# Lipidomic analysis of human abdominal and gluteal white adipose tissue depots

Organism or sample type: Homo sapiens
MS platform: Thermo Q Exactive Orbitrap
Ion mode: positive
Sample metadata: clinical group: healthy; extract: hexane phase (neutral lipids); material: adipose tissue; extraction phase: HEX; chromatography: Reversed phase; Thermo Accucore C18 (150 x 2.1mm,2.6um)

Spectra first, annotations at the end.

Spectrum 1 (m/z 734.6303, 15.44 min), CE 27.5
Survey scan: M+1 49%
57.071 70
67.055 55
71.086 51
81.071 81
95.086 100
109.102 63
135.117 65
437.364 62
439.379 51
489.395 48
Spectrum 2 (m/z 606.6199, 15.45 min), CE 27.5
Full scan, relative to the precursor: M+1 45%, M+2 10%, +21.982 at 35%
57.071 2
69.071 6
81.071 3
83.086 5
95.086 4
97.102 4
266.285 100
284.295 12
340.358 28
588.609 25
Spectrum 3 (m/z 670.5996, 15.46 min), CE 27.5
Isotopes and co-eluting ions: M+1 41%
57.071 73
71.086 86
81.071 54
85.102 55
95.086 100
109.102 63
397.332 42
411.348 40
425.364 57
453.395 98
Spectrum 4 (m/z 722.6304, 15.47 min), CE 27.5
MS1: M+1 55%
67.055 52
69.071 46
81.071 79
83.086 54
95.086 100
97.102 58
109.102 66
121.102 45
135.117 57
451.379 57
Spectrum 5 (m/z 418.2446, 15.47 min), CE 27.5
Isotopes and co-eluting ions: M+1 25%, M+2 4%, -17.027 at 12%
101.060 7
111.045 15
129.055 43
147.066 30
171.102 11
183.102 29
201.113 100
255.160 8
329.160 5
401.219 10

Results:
1 (734.6303): [M+NH4]+ of TG 42:3, C45H80O6 (rule-based lipid annotation).
Peak formulas, by exact mass: 489.395 = C31H53O4+ | 439.379 = C27H51O4+ | 437.364 = C27H49O4+ | 109.102 = C8H13+ | 95.086 = C7H11+ | 81.071 = C6H9+ | 71.086 = C5H11+ | 67.055 = C5H7+ | 57.071 = C4H9+
2 (606.6199): The ion is C40H80NO2+.
Peak formulas, by exact mass: 588.609 = C40H78NO+ (loss of H2O) | 284.295 = C18H38NO+ | 266.285 = C18H36N+ | 83.086 = C6H11+ | 69.071 = C5H9+
3 (670.5996): triacylglycerol; TG 37:0; C40H76O6; [M+NH4]+.
Peak formulas, by exact mass: 453.395 = C28H53O4+ | 425.364 = C26H49O4+ | 411.348 = C25H47O4+ | 109.102 = C8H13+ | 95.086 = C7H11+ | 85.102 = C6H13+ | 81.071 = C6H9+ | 71.086 = C5H11+ | 57.071 = C4H9+
4 (722.6304): Level 3: TG 41:2 | C44H80O6 | [M+NH4]+.
Peak formulas, by exact mass: 451.379 = C28H51O4+ | 109.102 = C8H13+ | 97.102 = C7H13+ | 95.086 = C7H11+ | 83.086 = C6H11+ | 81.071 = C6H9+ | 69.071 = C5H9+ | 67.055 = C5H7+
5 (418.2446): The ion is C20H36NO8+. Estimated probability 1.00.
Peak formulas, by exact mass: 401.219 = C20H33O8+ (loss of NH3) | 255.160 = C14H23O4+ | 201.113 = C10H17O4+ | 183.102 = C10H15O3+ | 171.102 = C9H15O3+ | 147.066 = C6H11O4+ | 129.055 = C6H9O3+ | 111.045 = C6H7O2+ | 101.060 = C5H9O2+
